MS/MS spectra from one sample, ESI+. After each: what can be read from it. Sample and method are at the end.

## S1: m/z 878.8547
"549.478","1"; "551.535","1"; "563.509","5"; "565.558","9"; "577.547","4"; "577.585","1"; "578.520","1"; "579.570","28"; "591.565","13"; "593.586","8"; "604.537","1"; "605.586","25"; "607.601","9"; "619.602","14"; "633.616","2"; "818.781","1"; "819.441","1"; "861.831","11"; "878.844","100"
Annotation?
Ion C56H112NO5+, likely [M+NH4]+ of C56H108O5; structure open. (p = 0.97). Retention time: 11.4 min.
Peaks: m/z 565.558 C37H73O3+ | m/z 579.570 C38H75O3+ | m/z 593.586 C39H77O3+ | m/z 605.586 C40H77O3+ | m/z 607.601 C40H79O3+ | m/z 619.602 C41H79O3+ | m/z 633.616 C42H81O3+ | m/z 861.831 C56H109O5+ (loss of NH3) | m/z 878.844 C56H112NO5+ (precursor)

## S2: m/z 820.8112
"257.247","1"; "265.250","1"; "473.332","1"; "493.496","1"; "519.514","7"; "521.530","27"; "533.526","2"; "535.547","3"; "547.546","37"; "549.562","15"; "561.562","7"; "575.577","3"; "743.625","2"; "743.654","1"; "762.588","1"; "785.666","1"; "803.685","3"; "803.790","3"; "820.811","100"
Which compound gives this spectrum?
Composition C53H106NO4+; not identified further. This ion alone may not settle the call. (p = 0.91). Retention time: 11.3 min.
Peaks: m/z 519.514 C35H67O2+ | m/z 521.530 C35H69O2+ | m/z 533.526 C36H69O2+ | m/z 535.547 C36H71O2+ | m/z 547.546 C37H71O2+ | m/z 549.562 C37H73O2+ | m/z 561.562 C38H73O2+ | m/z 575.577 C39H75O2+ | m/z 820.811 C53H106NO4+ (precursor)

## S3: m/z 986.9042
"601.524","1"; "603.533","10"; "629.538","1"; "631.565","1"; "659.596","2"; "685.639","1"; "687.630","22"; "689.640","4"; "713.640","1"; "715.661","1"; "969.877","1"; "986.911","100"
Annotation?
Ion C63H120NO6+, likely [M+NH4]+ of C63H116O6; structure open. (p = 0.98). Retention time: 11.4 min.
Peaks: m/z 603.533 C39H71O4+ | m/z 631.565 C41H75O4+ | m/z 659.596 C43H79O4+ | m/z 687.630 C45H83O4+ | m/z 689.640 C45H85O4+ | m/z 713.640 C47H85O4+ | m/z 986.911 C63H120NO6+ (precursor)

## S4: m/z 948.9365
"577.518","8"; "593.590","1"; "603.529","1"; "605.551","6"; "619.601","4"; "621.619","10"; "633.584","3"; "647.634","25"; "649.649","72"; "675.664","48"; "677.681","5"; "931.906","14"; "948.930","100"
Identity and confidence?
Ion formula probably C61H122NO5+. Retention time: 12.2 min.
Peaks: m/z 619.601 C41H79O3+ | m/z 621.619 C41H81O3+ | m/z 647.634 C43H83O3+ | m/z 649.649 C43H85O3+ | m/z 675.664 C45H87O3+ | m/z 677.681 C45H89O3+ | m/z 931.906 C61H119O5+ (loss of NH3) | m/z 948.930 C61H122NO5+ (precursor)

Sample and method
Sample origin: Mus musculus
Study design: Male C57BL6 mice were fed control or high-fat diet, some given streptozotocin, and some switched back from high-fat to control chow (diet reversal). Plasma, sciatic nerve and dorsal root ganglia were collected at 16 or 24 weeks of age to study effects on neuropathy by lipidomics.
Strain: C57BL/6
Time: 24 weeks of age
Treatment: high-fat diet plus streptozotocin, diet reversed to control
Material: plasma
Title: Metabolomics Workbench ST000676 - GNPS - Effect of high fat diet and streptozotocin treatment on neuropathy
